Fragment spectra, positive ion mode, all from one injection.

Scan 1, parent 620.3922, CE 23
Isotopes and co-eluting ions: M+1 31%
major (> 30 %): [184.073 [C5H15NO4P+] 620.391 [precursor]]
Best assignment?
Composition C31H59NO9P+; not identified further. Likely class: Glycerophospholipids. RT = 4.6 min

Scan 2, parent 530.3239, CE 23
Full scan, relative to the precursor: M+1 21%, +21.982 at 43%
major (> 30 %): [389.305 [C25H41O3+]]
moderate (5–30 %): [487.243 164.008 389.271 441.239 [C23H38O6P+ loss of C4H11NO]]
minor (≤ 5 %): [369.300 [C22H41O4+] 188.826 197.094 [C7H18O4P+] 237.881 240.945 297.089 123.949 57.923]
Best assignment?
Lipid: LPE 22:4 (C27H48NO7P, [M+H]+). Double-bond position and branching are not determined. RT = 4.7 min

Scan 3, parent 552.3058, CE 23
major (> 30 %): [509.264 [C25H43NaO7P+ loss of C2H5N] 552.308 [precursor] 184.073 164.008 [C2H8NNaO4P+]]
moderate (5–30 %): [441.237 [C21H39NaO6P+] 506.264 [C25H42NNaO6P+ loss of C2H6O] 411.287 120.966 185.077 389.306 [C25H41O3+] 482.689 186.078 316.867 509.227 67.982 82.013]
What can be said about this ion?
Composition C27H48NNaO7P+; not identified further. Likely class: Glycerophospholipids. RT = 4.8 min

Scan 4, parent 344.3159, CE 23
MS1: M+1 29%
major (> 30 %): [283.263 [C18H35O2+ loss of C2H7NO] 344.316 [precursor]]
Best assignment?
Composition C20H42NO3+; not identified further. Likely class: Fatty Acyls. RT = 4.8 min

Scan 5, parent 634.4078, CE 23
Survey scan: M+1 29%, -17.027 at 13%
major (> 30 %): [184.073 [C5H15NO4P+] 634.406 [precursor]]
What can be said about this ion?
Composition C32H61NO9P+; not identified further. Likely class: Glycerophospholipids. RT = 4.8 min

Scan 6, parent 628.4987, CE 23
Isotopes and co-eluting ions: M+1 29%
major (> 30 %): [133.086 [C6H13O3+] 89.060 [C4H9O2+] 415.253 [C18H39O10+] 177.112 [C8H17O4+]]
moderate (5–30 %): [611.475 329.305 [C20H41O3+] 628.501 [precursor] 567.437 221.139 [C10H21O5+]]
Which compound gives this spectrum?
Likely formula C32H66O10 ([M+NH4]+, ion C32H70NO10+). Likely class: Organooxygen compounds. RT = 5.0 min.
Candidates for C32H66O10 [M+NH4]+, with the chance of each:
  CCCCCCCCCCCCCCOCCOCCOCCOCCOCCOCCOCCOCCOCCO 0.47
  something else 0.53

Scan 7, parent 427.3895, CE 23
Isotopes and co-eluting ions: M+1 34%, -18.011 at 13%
major (> 30 %): [324.326 [C21H42NO+]]
minor (≤ 5 %): [427.390 [precursor] 325.330 202.066]
Identity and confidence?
Composition C25H51N2O3+; not identified further. RT = 5.0 min.
Candidates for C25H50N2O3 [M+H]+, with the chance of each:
  carboxymethyl-dimethyl-[3-(octadecanoylamino)propyl]azanium, CCCCCCCCCCCCCCCCCC(=O)NCCC[N+](C)(C)CC(=O)[O-] 0.12
  something else 0.88

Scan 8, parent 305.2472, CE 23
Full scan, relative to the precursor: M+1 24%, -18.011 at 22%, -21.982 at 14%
major (> 30 %): [305.248 [precursor] 259.242 [C19H31+ loss of CH2O2]]
moderate (5–30 %): [287.237 [C20H31O+ loss of H2O] 88.978 95.086 [C7H11+] 57.889 233.031]
minor (≤ 5 %): [296.270]
What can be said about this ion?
Likely formula C20H32O2 ([M+H]+, ion C20H33O2+). RT = 5.1 min.
Candidates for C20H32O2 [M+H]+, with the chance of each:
  8-Abietenic acid, CC(C)C1CCC2=C(CCC3C(C)(C(=O)O)CCCC23C)C1 0.42
  Dihydroisopimaric acid, CCC1(C)CCC2C(=CCC3C(C)(C(=O)O)CCCC23C)C1 0.07
  something else 0.51

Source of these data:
Organism or sample type: Homo sapiens
MS platform: Thermo Orbitrap Exploris 240
Preparation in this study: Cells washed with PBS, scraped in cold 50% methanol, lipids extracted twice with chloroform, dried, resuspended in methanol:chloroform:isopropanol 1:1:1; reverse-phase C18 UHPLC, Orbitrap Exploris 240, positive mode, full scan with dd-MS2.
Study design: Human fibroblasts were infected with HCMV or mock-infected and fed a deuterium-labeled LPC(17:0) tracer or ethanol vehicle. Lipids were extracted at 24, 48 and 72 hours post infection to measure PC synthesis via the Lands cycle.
Material: cultured fibroblast cells
Treatment: HCMV infection (TB40/E-GFP)
Time: 24 hours post infection
Strain: HFF-hTERT fibroblasts
Study: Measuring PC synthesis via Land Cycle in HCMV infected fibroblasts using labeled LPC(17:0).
